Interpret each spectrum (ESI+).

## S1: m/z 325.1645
205.0862[49%] C12H13O3+
205.1225[40%] C13H17O2+
219.1019[45%] C13H15O3+
219.1384[46%] C14H19O2+
229.1227[48%] C15H17O2+ (C2H8O4 lost)
233.1176[46%] C14H17O3+ (C3H8O3 lost)
247.0972[40%] C14H15O4+ (C3H10O2 lost)
247.1332[66%] C15H19O3+ (C2H6O3 lost)
261.1487[45%] C16H21O3+ (CH2O2 + H2O lost)
265.1071[54%] C14H17O5+ (C3H8O lost)
265.1440[45%] C15H21O4+ (C2H4O2 lost)
275.1281[50%] C16H19O4+ (CH6O2 lost)
279.1591[49%] C16H23O4+ (CH2O2 lost)
289.1436[41%] C17H21O4+ (2 H2O lost)
293.1017[38%]
293.1387[61%] C16H21O5+ (CH4O lost)
307.1538[100%] C17H23O5+ (H2O lost)
325.1639[63%] C17H25O6+ precursor
Assignment: Likely formula C17H24O6 ([M+H]+, ion C17H25O6+). Confidence 0.87. Retention time: 941 s.

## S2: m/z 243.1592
109.0649[26%] C7H9O+
123.0805[22%] C8H11O+
133.1013[27%] C10H13+
137.0964[18%] C9H13O+
147.1170[19%] C11H15+ (C2H8O4 lost)
151.0755[34%]
151.1119[54%] C10H15O+ (C3H8O3 lost)
165.0911[35%] C10H13O2+ (C3H10O2 lost)
179.0705[26%]
179.1068[100%] C11H15O2+ (C2H8O2 lost)
183.1018[40%] C10H15O3+ (C3H8O lost)
193.0861[25%]
193.1225[22%] C12H17O2+ (CH6O2 lost)
197.1174[25%] C11H17O3+ (C2H6O lost)
211.0966[34%]
211.1332[19%] C12H19O3+ (CH4O lost)
215.1069[17%]
225.1488[22%] C13H21O3+ (H2O lost)
Assignment: Likely formula C13H22O4 ([M+H]+, ion C13H23O4+). Confidence 0.87. Retention time: 917 s.

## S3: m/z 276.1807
111.0443[18%] C6H7O2+
115.0392[6%] C5H7O3+
139.0391[10%] C7H7O3+
149.0963[9%] C10H13O+
153.1275[9%] C10H17O+
163.1120[28%] C11H15O+
167.0704[9%]
173.0960[7%] C12H13O+
181.1224[48%] C11H17O2+ (C2H9NO3 lost)
191.1068[54%] C12H15O2+ (CH11NO3 lost)
202.0867[6%]
208.1416[8%]
209.1173[34%] C12H17O3+ (CH9NO2 lost)
216.1020[42%]
227.0918[7%]
227.1279[100%] C12H19O4+ (CH7NO lost)
241.1438[47%] C13H21O4+ (H2O + NH3 lost)
245.1384[10%] C12H21O5+ (CH5N lost)
Assignment: Likely formula C13H22O5 ([M+NH4]+, ion C13H26NO5+). Confidence 0.96. Retention time: 929 s.

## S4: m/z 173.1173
67.0544[9%] C5H7+
69.0700[4%] C5H9+
71.0493[10%] C4H7O+
81.0700[5%] C6H9+ (C3H8O3 lost)
93.0700[5%] C7H9+ (C2H8O3 lost)
95.0856[100%] C7H11+ (C2H6O3 lost)
99.0805[9%] C6H11O+ (C3H6O2 lost)
109.1013[18%] C8H13+ (CH2O2 + H2O lost)
113.0598[9%] C6H9O2+ (C3H8O lost)
113.0961[75%] C7H13O+ (C2H4O2 lost)
119.0857[7%] C9H11+ (3 H2O lost)
123.0805[10%] C8H11O+ (CH6O2 lost)
127.1118[4%]
137.0963[11%] C9H13O+ (2 H2O lost)
141.0911[46%] C8H13O2+ (CH4O lost)
145.1013[6%]
155.1067[27%] C9H15O2+ (H2O lost)
159.1018[5%] C8H15O3+ (CH2 lost)
Assignment: Likely formula C9H16O3 ([M+H]+, ion C9H17O3+). Confidence 0.97. Retention time: 909 s.

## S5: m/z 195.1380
85.0649[7%] C5H9O+
93.0700[10%] C7H9+
107.0856[20%] C8H11+ (C4H8O2 lost)
109.1012[8%] C8H13+ (C4H6O2 lost)
111.0805[13%] C7H11O+ (C5H8O lost)
119.0856[18%] C9H11+ (C3H8O2 lost)
121.0649[9%] C8H9O+ (C4H10O lost)
121.1013[76%] C9H13+ (C3H6O2 lost)
135.0805[17%] C9H11O+ (C3H8O lost)
135.1169[20%] C10H15+ (C2H4O2 lost)
137.0962[100%] C9H13O+ (C3H6O lost)
149.0962[6%] C10H13O+ (C2H6O lost)
149.1326[31%] C11H17+ (CH2O2 lost)
159.1170[10%] C12H15+ (2 H2O lost)
163.0392[11%]
163.0754[7%]
177.1275[46%] C12H17O+ (H2O lost)
195.1382[80%] C12H19O2+ precursor
Assignment: The ion is C12H19O2+. Confidence 1.00. Retention time: 901 s.

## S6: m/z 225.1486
105.0700[22%] C8H9+
109.0649[44%] C7H9O+
119.0856[38%] C9H11+
121.1013[73%] C9H13+
123.0805[19%] C8H11O+
123.1169[28%] C9H15+
133.1012[21%] C10H13+ (C3H8O3 lost)
137.0962[30%] C9H13O+ (C4H8O2 lost)
147.0806[39%] C10H11O+ (C3H10O2 lost)
149.0962[28%] C10H13O+ (C3H8O2 lost)
151.0755[28%] C9H11O2+ (C4H10O lost)
161.1325[27%] C12H17+ (CH2O2 + H2O lost)
165.0912[75%] C10H13O2+ (C3H8O lost)
179.1068[48%] C11H15O2+ (C2H6O lost)
193.0862[54%]
207.1018[26%]
207.1382[93%] C13H19O2+ (H2O lost)
225.1487[100%] C13H21O3+ precursor
Assignment: Likely formula C13H20O3 ([M+H]+, ion C13H21O3+). Confidence 0.89. Retention time: 895 s.

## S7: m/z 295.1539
175.0756[35%] C11H11O2+
175.1117[31%] C12H15O+
189.0911[43%] C12H13O2+
189.1275[42%] C13H17O+
203.0706[32%]
203.1067[42%] C13H15O2+ (C3H8O3 lost)
207.1018[32%] C12H15O3+ (C4H8O2 lost)
217.0861[44%] C13H13O3+ (C3H10O2 lost)
217.1226[56%] C14H17O2+ (C2H6O3 lost)
231.1381[35%] C15H19O2+ (CH2O2 + H2O lost)
235.0970[55%] C13H15O4+ (C3H8O lost)
235.1329[50%] C14H19O3+ (C2H4O2 lost)
245.1174[30%] C15H17O3+ (CH6O2 lost)
249.1491[45%] C15H21O3+ (CH2O2 lost)
263.1278[45%] C15H19O4+ (CH4O lost)
277.1069[32%]
277.1435[72%] C16H21O4+ (H2O lost)
295.1538[100%] C16H23O5+ precursor
Assignment: The ion is C16H23O5+. Confidence 1.00. Retention time: 900 s.

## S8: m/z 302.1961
95.0492[7%] C6H7O+
111.0441[13%] C6H7O2+
133.1013[6%] C10H13+
175.1118[11%] C12H15O+
189.1277[7%] C13H17O+
193.1225[41%] C12H17O2+
207.1021[8%] C12H15O3+ (C3H13NO2 lost)
217.1223[11%] C14H17O2+ (CH11NO3 lost)
225.0759[14%]
225.1120[9%] C12H17O4+ (C3H11NO lost)
231.1386[6%] C15H19O2+ (H9NO3 lost)
235.1330[100%] C14H19O3+ (CH9NO2 lost)
249.1486[35%] C15H21O3+ (2 H2O + NH3 lost)
253.1075[9%]
253.1435[11%] C14H21O4+ (CH7NO lost)
267.1231[16%]
267.1592[33%] C15H23O4+ (H2O + NH3 lost)
285.1333[12%]
Assignment: Likely formula C15H24O5 ([M+NH4]+, ion C15H28NO5+). Confidence 0.98. Retention time: 905 s.

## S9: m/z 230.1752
107.0855[3%]
109.1013[4%]
114.0915[9%]
119.0857[4%]
121.1012[13%] C9H13+
135.1169[5%] C10H15+ (C2H9NO3 lost)
137.0962[24%] C9H13O+ (C3H11NO2 lost)
149.1326[16%] C11H17+ (CH7NO3 lost)
152.1153[6%]
153.1275[3%]
156.1384[7%] C9H18NO+ (C3H6O2 lost)
174.0916[4%]
177.1275[26%] C12H17O+ (2 H2O + NH3 lost)
180.1101[10%]
195.1381[100%] C12H19O2+ (H2O + NH3 lost)
212.1648[3%]
213.1121[4%]
213.1486[15%] C12H21O3+ (NH3 lost)
Assignment: The ion is C12H24NO3+. Likely class: Lactones. Confidence 1.00. Retention time: 905 s.

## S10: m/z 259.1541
109.1013[15%] C8H13+
111.0441[49%] C6H7O2+
111.0805[12%] C7H11O+
115.0391[13%] C5H7O3+
121.1013[13%] C9H13+
135.1169[17%] C10H15+
145.1014[17%] C11H13+
153.1275[26%] C10H17O+
163.1118[63%] C11H15O+ (C2H8O4 lost)
167.0703[9%]
173.0962[15%] C12H13O+ (CH10O4 lost)
181.1224[92%] C11H17O2+ (C2H6O3 lost)
191.1068[85%] C12H15O2+ (CH8O3 lost)
199.1118[11%]
209.1174[56%] C12H17O3+ (CH6O2 lost)
213.1273[10%]
227.1279[100%] C12H19O4+ (CH4O lost)
241.1434[16%] C13H21O4+ (H2O lost)
Assignment: Likely formula C13H22O5 ([M+H]+, ion C13H23O5+). Confidence 0.97. Retention time: 927 s.

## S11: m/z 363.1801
229.1225[30%] C15H17O2+
243.1012[27%] C15H15O3+
243.1380[34%] C16H19O2+
257.1176[33%] C16H17O3+
257.1540[39%] C17H21O2+
271.1702[27%] C18H23O2+ (C2H4O4 lost)
285.1120[33%] C17H17O4+ (C3H10O2 lost)
285.1490[45%] C18H21O3+ (C2H6O3 lost)
299.1644[46%] C19H23O3+ (CH2O2 + H2O lost)
303.1229[40%] C17H19O5+ (C3H8O lost)
303.1588[36%] C18H23O4+ (C2H4O2 lost)
317.1396[37%] C18H21O5+ (C2H6O lost)
317.1749[66%] C19H25O4+ (CH2O2 lost)
327.1595[47%] C20H23O4+ (2 H2O lost)
331.1522[28%]
345.1334[42%]
345.1696[81%] C20H25O5+ (H2O lost)
363.1802[100%] C20H27O6+ precursor
Assignment: Likely formula C20H26O6 ([M+H]+, ion C20H27O6+). Confidence 0.93. Retention time: 931 s.

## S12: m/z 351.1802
203.1068[49%] C13H15O2+
231.1017[47%] C14H15O3+
245.1176[55%] C15H17O3+
259.0967[52%]
259.1330[46%] C16H19O3+ (C3H8O3 lost)
273.1125[61%] C16H17O4+ (C3H10O2 lost)
273.1486[67%] C17H21O3+ (C2H6O3 lost)
287.1643[60%] C18H23O3+ (CH2O2 + H2O lost)
291.1224[65%] C16H19O5+ (C3H8O lost)
291.1588[46%] C17H23O4+ (C2H4O2 lost)
305.1386[61%] C17H21O5+ (C2H6O lost)
305.1750[61%] C18H25O4+ (CH2O2 lost)
315.1588[52%] C19H23O4+ (2 H2O lost)
319.1174[47%]
319.1534[46%] C18H23O5+ (CH4O lost)
333.1333[63%]
333.1692[100%] C19H25O5+ (H2O lost)
351.1787[95%] C19H27O6+ precursor
Assignment: Ion formula probably C19H27O6+. Confidence 0.80. Retention time: 926 s.

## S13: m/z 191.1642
57.0702[9%] C4H9+
59.0494[100%] C3H7O+
107.0855[4%]
117.0700[8%]
117.0912[5%] C6H13O2+ (C4H10O lost)
119.0856[4%]
127.0214[4%]
131.0857[11%]
135.0806[4%]
135.1169[4%]
142.0946[6%]
145.0648[6%]
145.1014[12%]
149.0962[8%]
163.0755[8%]
163.1119[7%]
173.0599[4%]
173.0963[8%]
Assignment: Likely formula C10H22O3 ([M+H]+, ion C10H23O3+). Confidence 0.94. Retention time: 911 s.

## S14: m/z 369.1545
203.1069[51%] C13H15O2+
213.0913[47%]
217.0865[53%] C13H13O3+
217.1228[44%] C14H17O2+
231.1019[85%] C14H15O3+
245.1175[58%] C15H17O3+
249.1123[52%] C14H17O4+
259.0966[75%] C15H15O4+
263.1275[47%] C15H19O4+
273.1126[56%] C16H17O4+ (C2H8O4 lost)
277.1074[66%] C15H17O5+ (C3H8O3 lost)
291.1227[100%] C16H19O5+ (C2H6O3 lost)
291.1583[45%]
309.1312[46%]
319.1182[79%] C17H19O6+ (CH6O2 lost)
333.1702[48%]
337.1281[70%] C17H21O7+ (CH4O lost)
351.1419[47%]
Assignment: Likely formula C18H24O8 ([M+H]+, ion C18H25O8+). Confidence 0.92. Retention time: 925 s.

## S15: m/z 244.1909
81.0700[3%]
83.0856[3%]
95.0856[3%]
97.0649[1%]
97.1013[2%]
107.0855[3%]
121.1013[3%]
124.1120[1%]
138.1279[1%]
163.1482[11%] C12H19+ (CH7NO3 lost)
173.1328[3%]
180.1748[18%] C12H22N+ (CH2O2 + H2O lost)
181.1587[5%] C12H21O+ (CH5NO2 lost)
190.1595[1%]
198.1854[5%] C12H24NO+ (CH2O2 lost)
208.1698[2%]
226.1803[100%] C13H24NO2+ (H2O lost)
227.1640[2%]
Assignment: Likely formula C13H25NO3 ([M+H]+, ion C13H26NO3+). Likely class: Fatty Acyls. Confidence 0.98. Retention time: 935 s.
Chance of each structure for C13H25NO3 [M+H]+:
  13-amino-13-oxotridecanoic acid, NC(=O)CCCCCCCCCCCC(=O)O (in silico) (21%)
  none of these (79%)

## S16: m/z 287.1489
69.0700[24%] C5H9+
111.1169[55%] C8H15+
135.0805[27%] C9H11O+
149.0962[54%] C10H13O+
177.0912[100%] C11H13O2+
181.0860[27%] C10H13O3+
191.1066[26%] C12H15O2+ (C2H8O4 lost)
195.1017[57%] C11H15O3+ (C3H8O3 lost)
199.1120[30%]
205.0860[35%] C12H13O3+ (C2H10O3 lost)
209.1174[56%] C12H17O3+ (C2H6O3 lost)
213.0914[25%]
219.1384[30%]
223.0971[25%] C12H15O4+ (C2H8O2 lost)
227.1068[42%]
237.1124[82%] C13H17O4+ (CH6O2 lost)
241.1225[32%]
269.0809[28%]
Assignment: Likely formula C14H22O6 ([M+H]+, ion C14H23O6+). Confidence 0.96. Retention time: 915 s.

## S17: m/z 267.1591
109.0650[38%] C7H9O+
119.0856[35%] C9H11+
133.1013[43%] C10H13+
147.0805[41%] C10H11O+
161.0963[38%] C11H13O+
169.0860[35%] C9H13O3+ (C6H10O lost)
175.0755[57%]
179.1066[36%] C11H15O2+ (C4H8O2 lost)
189.0913[42%] C12H13O2+ (C3H10O2 lost)
189.1275[56%] C13H17O+ (C2H6O3 lost)
207.1018[70%] C12H15O3+ (C3H8O lost)
221.1536[51%] C14H21O2+ (CH2O2 lost)
231.1381[40%] C15H19O2+ (2 H2O lost)
235.0966[55%]
235.1329[44%] C14H19O3+ (CH4O lost)
249.1125[32%]
249.1487[100%] C15H21O3+ (H2O lost)
267.1592[66%] C15H23O4+ precursor
Assignment: The ion is C15H23O4+. Confidence 1.00. Retention time: 936 s.

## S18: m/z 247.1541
101.0598[53%] C5H9O2+
119.0856[55%] C9H11+
137.0963[46%] C9H13O+
147.0806[22%] C10H11O+
159.0805[20%] C11H11O+ (CH12O4 lost)
159.1168[23%]
165.0912[100%] C10H13O2+ (C2H10O3 lost)
173.0961[23%]
173.1325[17%]
187.0757[42%]
187.0955[15%]
187.1118[40%]
197.1174[52%] C11H17O3+ (CH6O2 lost)
201.0912[23%]
201.1275[22%]
219.1381[15%]
229.0864[22%]
229.1227[23%]
Assignment: Likely formula C12H22O5 ([M+H]+, ion C12H23O5+). Confidence 0.91. Retention time: 896 s.

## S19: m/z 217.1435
69.0700[34%] C5H9+
93.0700[14%] C7H9+
95.0856[12%] C7H11+
97.0649[19%] C6H9O+
107.0856[16%] C8H11+
111.0442[31%] C6H7O2+
111.1169[40%] C8H15+
129.0548[10%] C6H9O3+ (C5H12O lost)
135.1169[97%] C10H15+ (CH6O4 lost)
145.1014[13%] C11H13+ (H8O4 lost)
153.0549[14%]
153.1275[77%] C10H17O+ (CH2O2 + H2O lost)
155.0704[48%] C8H11O3+ (C3H10O lost)
157.1014[11%]
163.1117[10%] C11H15O+ (3 H2O lost)
171.1172[12%]
173.0811[54%] C8H13O4+ (C3H8 lost)
217.1436[100%] C11H21O4+ precursor
Assignment: Likely formula C11H20O4 ([M+H]+, ion C11H21O4+). Confidence 0.93. Retention time: 918 s.

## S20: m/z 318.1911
125.0599[2%]
131.0857[2%]
143.0703[2%]
173.0963[3%]
175.0756[5%]
177.0910[3%]
191.1068[44%] C12H15O2+
201.0909[3%]
209.1170[3%]
219.1017[100%] C13H15O3+ (C2H13NO3 lost)
220.2713[2%]
223.1328[3%]
233.1172[2%]
237.1123[17%] C13H17O4+ (C2H11NO2 lost)
251.1279[95%] C14H19O4+ (CH9NO2 lost)
269.1388[6%] C14H21O5+ (CH7NO lost)
283.1542[13%] C15H23O5+ (H2O + NH3 lost)
303.0453[8%]
Assignment: The ion is C15H28NO6+. Confidence 1.00. Retention time: 942 s.

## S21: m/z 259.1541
95.0856[13%] C7H11+
121.1013[19%] C9H13+
125.0599[13%] C7H9O2+
135.1170[18%] C10H15+
139.1120[17%] C9H15O+
145.1013[27%] C11H13+
163.1118[87%] C11H15O+ (C2H8O4 lost)
167.1069[43%] C10H15O2+ (C3H8O3 lost)
171.1169[13%]
181.1225[27%] C11H17O2+ (C2H6O3 lost)
191.1068[55%] C12H15O2+ (CH8O3 lost)
195.1381[50%] C12H19O2+ (CH2O2 + H2O lost)
199.1119[18%]
199.1330[15%] C11H19O3+ (C2H4O2 lost)
209.1175[92%] C12H17O3+ (CH6O2 lost)
223.1333[15%] C13H19O3+ (2 H2O lost)
227.0920[18%]
227.1279[100%] C12H19O4+ (CH4O lost)
Assignment: Likely formula C13H22O5 ([M+H]+, ion C13H23O5+). Confidence 0.98. Retention time: 904 s.

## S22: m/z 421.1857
283.1329[35%] C18H19O3+
297.1490[42%] C19H21O3+
315.1227[36%] C18H19O5+
325.1429[40%] C20H21O4+ (C2H8O4 lost)
329.1384[35%] C19H21O5+ (C3H8O3 lost)
343.1539[73%] C20H23O5+ (C2H6O3 lost)
357.1698[45%] C21H25O5+ (CH2O2 + H2O lost)
361.1276[35%] C19H21O7+ (C3H8O lost)
361.1636[35%]
371.1493[42%] C21H23O6+ (CH6O2 lost)
375.1435[31%] C20H23O7+ (C2H6O lost)
375.1803[51%] C21H27O6+ (CH2O2 lost)
385.1655[43%] C22H25O6+ (2 H2O lost)
389.1587[40%] C21H25O7+ (CH4O lost)
403.1385[41%]
403.1750[88%] C22H27O7+ (H2O lost)
403.2108[30%]
421.1857[100%] C22H29O8+ precursor
Assignment: The ion is C22H29O8+. Confidence 1.00. Retention time: 908 s.

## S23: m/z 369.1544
203.1068[59%] C13H15O2+
217.0862[49%] C13H13O3+
231.1018[85%] C14H15O3+
245.1176[71%] C15H17O3+
249.1127[53%] C14H17O4+
259.0966[52%] C15H15O4+
263.1279[68%] C15H19O4+
273.1124[68%] C16H17O4+ (C2H8O4 lost)
273.1481[42%] C17H21O3+ (CH4O5 lost)
277.1068[64%] C15H17O5+ (C3H8O3 lost)
277.1436[43%] C16H21O4+ (C2H4O4 lost)
291.1227[100%] C16H19O5+ (C2H6O3 lost)
305.1381[50%] C17H21O5+ (CH2O2 + H2O lost)
309.1312[52%]
319.1177[86%] C17H19O6+ (CH6O2 lost)
323.1466[43%]
337.1267[57%]
351.1429[86%]
Assignment: Likely formula C18H24O8 ([M+H]+, ion C18H25O8+). Confidence 0.92. Retention time: 897 s.

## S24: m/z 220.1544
83.0858[3%]
97.1013[14%] C7H13+
107.0857[8%] C8H11+
125.0962[38%] C8H13O+ (C2H9NO3 lost)
132.0890[3%]
135.0807[8%] C9H11O+ (CH11NO3 lost)
153.0912[14%] C9H13O2+ (CH9NO2 lost)
157.1224[7%] C9H17O2+ (CH5NO2 lost)
160.0839[8%]
160.1203[3%]
164.0791[3%]
171.1014[4%] C9H15O3+ (CH7NO lost)
185.1173[4%] C10H17O3+ (H2O + NH3 lost)
189.1119[4%] C9H17O4+ (CH5N lost)
192.1018[4%]
203.1280[100%] C10H19O4+ (NH3 lost)
205.1589[4%]
215.9490[6%]
Assignment: Likely formula C10H18O4 ([M+NH4]+, ion C10H22NO4+). Confidence 0.96. Retention time: 928 s.
Chance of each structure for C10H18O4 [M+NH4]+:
  COC(=O)CCCCCCCC(=O)O (23%)
  Sebacic acid, O=C(O)CCCCCCCCC(=O)O (21%)
  none of these (56%)

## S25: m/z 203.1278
55.0546[8%] C4H7+
69.0700[6%] C5H9+
83.0856[18%] C6H11+
93.0700[5%] C7H9+
97.1013[57%] C7H13+
107.0856[22%] C8H11+ (C2H8O4 lost)
125.0962[100%] C8H13O+ (C2H6O3 lost)
135.0805[18%] C9H11O+ (CH8O3 lost)
143.0705[9%] C7H11O3+ (C3H8O lost)
149.1327[7%]
153.0911[18%] C9H13O2+ (CH6O2 lost)
157.1014[6%]
157.1224[17%] C9H17O2+ (CH2O2 lost)
161.0962[10%]
171.1015[6%] C9H15O3+ (CH4O lost)
175.1119[6%]
189.1125[6%] C9H17O4+ (CH2 lost)
203.1279[51%] C10H19O4+ precursor
Assignment: The ion is C10H19O4+. Confidence 1.00. Retention time: 934 s.

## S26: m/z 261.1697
115.0754[18%] C6H11O2+
133.1013[51%] C10H13+
147.1169[17%] C11H15+
151.1119[18%] C10H15O+
161.0963[34%] C11H13O+
165.1277[14%] C11H17O+ (C2H8O4 lost)
173.0962[16%] C12H13O+ (CH12O4 lost)
179.1068[100%] C11H15O2+ (C2H10O3 lost)
187.1118[13%]
200.9506[12%]
201.0912[20%]
201.1274[14%]
211.1330[49%] C12H19O3+ (CH6O2 lost)
215.1069[17%]
215.1433[13%]
243.1017[18%]
243.1384[16%]
243.1590[23%] C13H23O4+ (H2O lost)
Assignment: Likely formula C13H24O5 ([M+H]+, ion C13H25O5+). Confidence 0.99. Retention time: 933 s.

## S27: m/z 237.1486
121.1012[13%] C9H13+
131.0856[13%] C10H11+
135.0805[12%] C9H11O+
137.0962[33%] C9H13O+
149.0963[17%] C10H13O+ (C4H8O2 lost)
159.0806[12%] C11H11O+ (C3H10O2 lost)
159.1169[12%] C12H15+ (C2H6O3 lost)
163.0755[17%] C10H11O2+ (C4H10O lost)
177.0912[41%] C11H13O2+ (C3H8O lost)
177.1275[16%] C12H17O+ (C2H4O2 lost)
179.1068[100%] C11H15O2+ (C3H6O lost)
191.1068[36%] C12H15O2+ (C2H6O lost)
191.1431[18%] C13H19O+ (CH2O2 lost)
205.0499[13%]
205.0864[16%]
219.1019[18%]
219.1382[33%] C14H19O2+ (H2O lost)
237.1488[57%] C14H21O3+ precursor
Assignment: The ion is C14H21O3+. Confidence 1.00. Retention time: 930 s.

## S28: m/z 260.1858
87.0442[5%] C4H7O2+
115.0391[19%] C5H7O3+
129.0547[5%] C6H9O3+
133.1014[8%] C10H13+
151.1119[31%] C10H15O+
164.1154[7%]
165.0912[63%] C10H13O2+ (C3H13NO2 lost)
182.1258[14%]
192.1102[12%]
193.0863[5%]
193.1226[27%] C12H17O2+ (CH9NO2 lost)
210.1211[7%]
211.0966[10%]
211.1331[100%] C12H19O3+ (CH7NO lost)
225.1124[37%]
225.1481[7%] C13H21O3+ (H2O + NH3 lost)
228.1318[13%]
243.1595[8%] C13H23O4+ (NH3 lost)
Assignment: Likely formula C13H22O4 ([M+NH4]+, ion C13H26NO4+). Confidence 0.95. Retention time: 927 s.

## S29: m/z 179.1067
91.0543[11%] C7H7+ (C4H8O2 lost)
93.0699[6%] C7H9+ (C4H6O2 lost)
95.0492[6%] C6H7O+ (C5H8O lost)
95.0856[6%] C7H11+ (C4H4O2 lost)
105.0700[14%] C8H9+ (C3H6O2 lost)
107.0856[7%] C8H11+ (C3H4O2 lost)
119.0856[28%] C9H11+ (C2H4O2 lost)
121.1013[6%] C9H13+ (C2H2O2 lost)
123.0805[6%] C8H11O+ (C3H4O lost)
133.1013[50%] C10H13+ (CH2O2 lost)
137.0599[8%] C8H9O2+ (C3H6 lost)
137.0961[12%] C9H13O+ (C2H2O lost)
143.0857[9%] C11H11+ (2 H2O lost)
147.0441[14%]
151.0754[7%] C9H11O2+ (C2H4 lost)
151.1119[23%] C10H15O+ (CO lost)
161.0962[60%] C11H13O+ (H2O lost)
179.1068[100%] C11H15O2+ precursor
Assignment: The ion is C11H15O2+. Confidence 1.00. Retention time: 942 s.

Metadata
Listed for the study as a whole: Synechococcus, environmental samples
MS platform: Q Exactive HF
Preparation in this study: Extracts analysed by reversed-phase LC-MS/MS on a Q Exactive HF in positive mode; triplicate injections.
Sample: material: marine dissolved organic matter; method: positive mode LC-MS/MS, Q Exactive HF
Project: DOM Interlab-LCMS 2021 - Lab24
Repository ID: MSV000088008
